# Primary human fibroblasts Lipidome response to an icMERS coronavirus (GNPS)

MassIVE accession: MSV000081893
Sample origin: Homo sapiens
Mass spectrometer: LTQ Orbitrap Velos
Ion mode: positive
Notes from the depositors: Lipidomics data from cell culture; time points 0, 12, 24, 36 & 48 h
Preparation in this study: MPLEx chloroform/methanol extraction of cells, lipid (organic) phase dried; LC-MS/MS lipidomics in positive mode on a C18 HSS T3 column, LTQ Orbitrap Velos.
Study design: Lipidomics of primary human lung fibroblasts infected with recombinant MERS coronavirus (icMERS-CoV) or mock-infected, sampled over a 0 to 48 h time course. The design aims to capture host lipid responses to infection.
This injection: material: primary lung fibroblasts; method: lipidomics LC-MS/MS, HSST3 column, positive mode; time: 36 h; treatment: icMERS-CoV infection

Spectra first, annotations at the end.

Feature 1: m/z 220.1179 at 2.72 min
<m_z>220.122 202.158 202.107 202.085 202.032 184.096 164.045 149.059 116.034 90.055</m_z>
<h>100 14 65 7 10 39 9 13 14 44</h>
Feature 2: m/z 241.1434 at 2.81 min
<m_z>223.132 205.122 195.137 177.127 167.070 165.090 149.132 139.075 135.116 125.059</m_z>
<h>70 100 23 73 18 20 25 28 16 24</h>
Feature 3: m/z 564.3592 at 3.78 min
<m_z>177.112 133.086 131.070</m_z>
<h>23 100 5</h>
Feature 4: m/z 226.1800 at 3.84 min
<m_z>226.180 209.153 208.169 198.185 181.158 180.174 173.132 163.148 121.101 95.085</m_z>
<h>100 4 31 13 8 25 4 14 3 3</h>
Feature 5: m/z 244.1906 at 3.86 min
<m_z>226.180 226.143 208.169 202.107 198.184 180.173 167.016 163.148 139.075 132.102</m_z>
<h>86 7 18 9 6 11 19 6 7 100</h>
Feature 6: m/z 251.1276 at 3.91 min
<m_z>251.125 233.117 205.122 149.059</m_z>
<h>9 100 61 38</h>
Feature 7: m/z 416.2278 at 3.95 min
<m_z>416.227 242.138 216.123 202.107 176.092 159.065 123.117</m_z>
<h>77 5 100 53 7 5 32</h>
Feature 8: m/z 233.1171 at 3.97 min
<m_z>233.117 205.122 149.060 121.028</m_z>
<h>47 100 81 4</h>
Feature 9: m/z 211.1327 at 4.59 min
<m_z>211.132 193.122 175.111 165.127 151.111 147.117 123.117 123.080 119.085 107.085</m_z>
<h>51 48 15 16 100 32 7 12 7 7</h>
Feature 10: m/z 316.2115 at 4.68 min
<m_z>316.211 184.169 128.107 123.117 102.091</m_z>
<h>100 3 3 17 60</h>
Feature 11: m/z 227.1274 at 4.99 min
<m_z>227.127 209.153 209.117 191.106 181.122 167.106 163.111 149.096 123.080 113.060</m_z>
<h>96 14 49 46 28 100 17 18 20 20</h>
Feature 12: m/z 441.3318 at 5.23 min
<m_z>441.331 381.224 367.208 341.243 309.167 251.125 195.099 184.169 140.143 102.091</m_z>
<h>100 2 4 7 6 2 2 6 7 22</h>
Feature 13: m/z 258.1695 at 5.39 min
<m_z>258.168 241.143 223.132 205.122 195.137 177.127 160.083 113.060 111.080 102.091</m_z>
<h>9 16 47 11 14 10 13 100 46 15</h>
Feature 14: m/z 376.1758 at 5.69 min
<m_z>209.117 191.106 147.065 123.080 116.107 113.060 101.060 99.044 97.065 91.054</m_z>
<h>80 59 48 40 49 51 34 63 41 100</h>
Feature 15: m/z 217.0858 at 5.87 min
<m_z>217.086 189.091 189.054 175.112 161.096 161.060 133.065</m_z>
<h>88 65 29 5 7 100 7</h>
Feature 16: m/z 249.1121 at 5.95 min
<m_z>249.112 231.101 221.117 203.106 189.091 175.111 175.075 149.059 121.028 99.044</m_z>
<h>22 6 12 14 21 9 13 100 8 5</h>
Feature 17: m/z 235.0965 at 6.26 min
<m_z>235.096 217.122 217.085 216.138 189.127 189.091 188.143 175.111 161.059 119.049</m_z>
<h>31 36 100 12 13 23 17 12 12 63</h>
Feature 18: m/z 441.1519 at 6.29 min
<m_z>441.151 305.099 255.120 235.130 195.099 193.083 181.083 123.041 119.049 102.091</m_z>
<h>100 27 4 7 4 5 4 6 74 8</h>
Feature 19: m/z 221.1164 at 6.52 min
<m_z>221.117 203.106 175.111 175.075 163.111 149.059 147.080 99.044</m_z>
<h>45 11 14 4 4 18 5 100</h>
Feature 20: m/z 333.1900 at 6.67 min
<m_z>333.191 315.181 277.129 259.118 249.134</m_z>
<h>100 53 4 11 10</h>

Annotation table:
1 (220.1179): Formula C9H17NO5, ion [M+H]+. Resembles pantothenic acid (CC(C)(CO)C(O)C(=O)NCCC(=O)O) but not peak for peak; possibly an isomer. Belongs to Organic oxygen compounds > Organooxygen compounds.
Peak assignments: 202.107 = C9H16NO4+ (loss of H2O) | 184.096 = C9H14NO3+ (loss of 2 H2O) | 116.034 = C4H6NO3+ | 90.055 = C3H8NO2+
2 (241.1434): Likely formula C13H20O4 ([M+H]+, ion C13H21O4+).
Peak assignments: 223.132 = C13H19O3+ (loss of H2O) | 205.122 = C13H17O2+ (loss of 2 H2O) | 195.137 = C12H19O2+ (loss of CH2O2) | 177.127 = C12H17O+ (loss of CH2O2 + H2O) | 167.070 = C9H11O3+ (loss of C4H10O) | 165.090 = C10H13O2+ (loss of C3H8O2) | 149.132 = C11H17+ (loss of C2H4O4) | 139.075 = C8H11O2+ | 135.116 = C10H15+ | 125.059 = C7H9O2+
3 (564.3592): Best structure, with high confidence: dodecaethylene glycol, OCCOCCOCCOCCOCCOCCOCCOCCOCCOCCOCCOCCO (C24H50O13, [M+NH4]+). Likely class: Organooxygen compounds.
Peak assignments: 177.112 = C8H17O4+ (piece *CCOCCOCCOCCO) | 133.086 = C6H13O3+ (piece *CCOCCOCCO) | 131.070 = C6H11O3+
Candidates for C24H50O13 [M+NH4]+, with the chance of each: 0.92 dodecaethylene glycol, OCCOCCOCCOCCOCCOCCOCCOCCOCCOCCOCCOCCO | 0.08 not listed
4 (226.1800): Ion formula C13H24NO2+; adduct and structure open.
Peak assignments: 226.180 = C13H24NO2+ (precursor) | 209.153 = C13H21O2+ (loss of NH3) | 208.169 = C13H22NO+ (loss of H2O) | 198.185 = C12H24NO+ (loss of CO) | 181.158 = C12H21O+ (loss of CH3NO) | 180.174 = C12H22N+ (loss of CH2O2) | 173.132 = C13H17+ (loss of 2 H2O + NH3) | 163.148 = C12H19+ (loss of CH5NO2) | 121.101 = C9H13+ | 95.085 = C7H11+
5 (244.1906): Likely formula C13H25NO3 ([M+H]+, ion C13H26NO3+).
Peak assignments: 226.180 = C13H24NO2+ (loss of H2O) | 208.169 = C13H22NO+ (loss of 2 H2O) | 198.184 = C12H24NO+ (loss of CH2O2) | 180.173 = C12H22N+ (loss of CH2O2 + H2O) | 163.148 = C12H19+ (loss of CH7NO3) | 132.102 = C6H14NO2+
6 (251.1276): Likely formula C14H18O4 ([M+H]+, ion C14H19O4+). Likely class: Organooxygen compounds.
Peak assignments: 251.125 = C14H19O4+ (precursor) | 233.117 = C14H17O3+ (loss of H2O) | 205.122 = C13H17O2+ (loss of CH2O2) | 149.059 = C9H9O2+
Candidates for C14H18O4 [M+H]+, with the chance of each: 0.22 5-(4-ethoxyphenyl)-3-methyl-5-oxopentanoic acid, CCOc1ccc(C(=O)CC(C)CC(=O)O)cc1 | 0.17 6-(4-ethoxyphenyl)-6-oxohexanoic acid, CCOc1ccc(C(=O)CCCCC(=O)O)cc1 | 0.61 not listed
7 (416.2278): Likely formula C20H33NO8 ([M+H]+, ion C20H34NO8+).
Peak assignments: 416.227 = C20H34NO8+ (precursor) | 242.138 = C12H20NO4+ | 216.123 = C10H18NO4+ | 202.107 = C9H16NO4+ | 176.092 = C7H14NO4+ | 159.065 = C7H11O4+ | 123.117 = C9H15+
Candidates for C20H33NO8 [M+H]+, with the chance of each: 0.17 COC(=O)CCC(=O)OCCN1C(C)(C)CC(OC(=O)CCC(=O)O)CC1(C)C (in silico) | 0.83 not listed
8 (233.1171): Ion formula C14H17O3+; adduct and structure open. Likely class: Organooxygen compounds.
Peak assignments: 233.117 = C14H17O3+ (precursor) | 205.122 = C13H17O2+ (loss of CO) | 149.060 = C9H9O2+ (loss of C5H8O) | 121.028 = C7H5O2+
9 (211.1327): Likely formula C12H18O3 ([M+H]+, ion C12H19O3+).
Peak assignments: 211.132 = C12H19O3+ (precursor) | 193.122 = C12H17O2+ (loss of H2O) | 175.111 = C12H15O+ (loss of 2 H2O) | 165.127 = C11H17O+ (loss of CH2O2) | 151.111 = C10H15O+ (loss of C2H4O2) | 147.117 = C11H15+ (loss of CH2O2 + H2O) | 123.117 = C9H15+ (loss of C3H4O3) | 123.080 = C8H11O+ (loss of C4H8O2) | 119.085 = C9H11+ (loss of C3H8O3) | 107.085 = C8H11+
10 (316.2115): Likely formula C16H29NO5 ([M+H]+, ion C16H30NO5+). Likely class: Fatty Acyls.
Peak assignments: 316.211 = C16H30NO5+ (precursor) | 184.169 = C11H22NO+ | 128.107 = C7H14NO+ | 123.117 = C9H15+ | 102.091 = C5H12NO+
Candidates for C16H29NO5 [M+H]+, with the chance of each: 0.11 COC(=O)CCC(=O)OCCN1C(C)(C)CC(O)CC1(C)C | 0.03 CC1(C)CC(OC(=O)CCCC(=O)O)CC(C)(C)N1CCO (in silico) | 0.03 COC(=O)CCC(=O)OC1CC(C)(C)N(CCO)C(C)(C)C1 (in silico) | 0.83 not listed
11 (227.1274): Likely formula C12H18O4 ([M+H]+, ion C12H19O4+).
Peak assignments: 227.127 = C12H19O4+ (precursor) | 209.117 = C12H17O3+ (loss of H2O) | 191.106 = C12H15O2+ (loss of 2 H2O) | 181.122 = C11H17O2+ (loss of CH2O2) | 167.106 = C10H15O2+ (loss of C2H4O2) | 163.111 = C11H15O+ (loss of CH2O2 + H2O) | 149.096 = C10H13O+ (loss of C2H6O3) | 123.080 = C8H11O+ | 113.060 = C6H9O2+
12 (441.3318): Likely formula C24H44N2O5 ([M+H]+, ion C24H45N2O5+).
Peak assignments: 441.331 = C24H45N2O5+ (precursor) | 341.243 = C18H33N2O4+ | 195.099 = C6H15N2O5+ | 184.169 = C11H22NO+ | 140.143 = C9H18N+ | 102.091 = C5H12NO+
13 (258.1695): Likely formula C13H20O4 ([M+NH4]+, ion C13H24NO4+).
Peak assignments: 258.168 = C13H24NO4+ (precursor) | 241.143 = C13H21O4+ (loss of NH3) | 223.132 = C13H19O3+ (loss of H2O + NH3) | 205.122 = C13H17O2+ (loss of 2 H2O + NH3) | 195.137 = C12H19O2+ (loss of CH5NO2) | 177.127 = C12H17O+ (loss of CH7NO3) | 113.060 = C6H9O2+ | 111.080 = C7H11O+
14 (376.1758): Ion formula C20H26NO6+; adduct and structure open.
Peak assignments: 209.117 = C12H17O3+ | 191.106 = C12H15O2+ | 147.065 = C6H11O4+ | 123.080 = C8H11O+ | 113.060 = C6H9O2+ | 101.060 = C5H9O2+ | 99.044 = C5H7O2+ | 97.065 = C6H9O+ | 91.054 = C7H7+
15 (217.0858): Ion formula C13H13O3+; adduct and structure open.
Peak assignments: 217.086 = C13H13O3+ (precursor) | 189.091 = C12H13O2+ (loss of CO) | 189.054 = C11H9O3+ (loss of C2H4) | 161.096 = C11H13O+ (loss of C2O2) | 161.060 = C10H9O2+ (loss of C3H4O) | 133.065 = C9H9O+ (loss of C4H4O2)
16 (249.1121): Ion formula C14H17O4+; adduct and structure open.
Peak assignments: 249.112 = C14H17O4+ (precursor) | 231.101 = C14H15O3+ (loss of H2O) | 221.117 = C13H17O3+ (loss of CO) | 203.106 = C13H15O2+ (loss of CH2O2) | 189.091 = C12H13O2+ (loss of C2H4O2) | 175.111 = C12H15O+ (loss of C2H2O3) | 175.075 = C11H11O2+ (loss of C3H6O2) | 149.059 = C9H9O2+ | 121.028 = C7H5O2+ | 99.044 = C5H7O2+
17 (235.0965): Likely formula C13H14O4 ([M+H]+, ion C13H15O4+).
Peak assignments: 235.096 = C13H15O4+ (precursor) | 217.085 = C13H13O3+ (loss of H2O) | 189.091 = C12H13O2+ (loss of CH2O2) | 161.059 = C10H9O2+ (loss of C3H6O2) | 119.049 = C8H7O+
18 (441.1519): Likely formula C22H26O8 ([M+Na]+, ion C22H26NaO8+). Likely class: Benzene and substituted derivatives.
Peak assignments: 441.151 = C22H26NaO8+ (precursor) | 255.120 = C11H20NaO5+ | 235.130 = C12H20NaO3+ | 195.099 = C9H16NaO3+ | 193.083 = C9H14NaO3+ | 181.083 = C8H14NaO3+ | 123.041 = C5H8NaO2+ | 119.049 = C8H7O+
Candidates for C22H26O8 [M+Na]+, with the chance of each: 0.13 Cc1ccc(C(=O)OCC(O)C(O)C(O)C(O)COC(=O)c2ccc(C)cc2)cc1 (in silico) | 0.03 O=C(Cc1ccccc1)OCC(O)C(O)C(O)C(O)COC(=O)Cc1ccccc1 | 0.84 not listed
19 (221.1164): Ion formula C13H17O3+; adduct and structure open.
Peak assignments: 221.117 = C13H17O3+ (precursor) | 203.106 = C13H15O2+ (loss of H2O) | 175.111 = C12H15O+ (loss of CH2O2) | 175.075 = C11H11O2+ (loss of C2H6O) | 163.111 = C11H15O+ (loss of C2H2O2) | 149.059 = C9H9O2+ (loss of C4H8O) | 147.080 = C10H11O+ (loss of C3H6O2) | 99.044 = C5H7O2+
20 (333.1900): Likely formula C17H24N4O3 ([M+H]+, ion C17H25N4O3+).
Peak assignments: 333.191 = C17H25N4O3+ (precursor) | 315.181 = C17H23N4O2+ (loss of H2O) | 277.129 = C13H17N4O3+ (loss of C4H8) | 259.118 = C13H15N4O2+ (loss of C4H10O) | 249.134 = C12H17N4O2+ (loss of C5H8O)
Candidates for C17H24N4O3 [M+H]+, with the chance of each: 0.13 CN(C)c1cc2c(cc1NC(=O)C(C)(C)C)n(C)c(=O)c(=O)n2C | 0.07 CC(C)c1cnc2c(c1NC(=O)C(C)(C)C)c(=O)n(C)c(=O)n2C | 0.05 CCCc1cnc2c(c1NC(=O)C(C)(C)C)c(=O)n(C)c(=O)n2C | 0.75 not listed
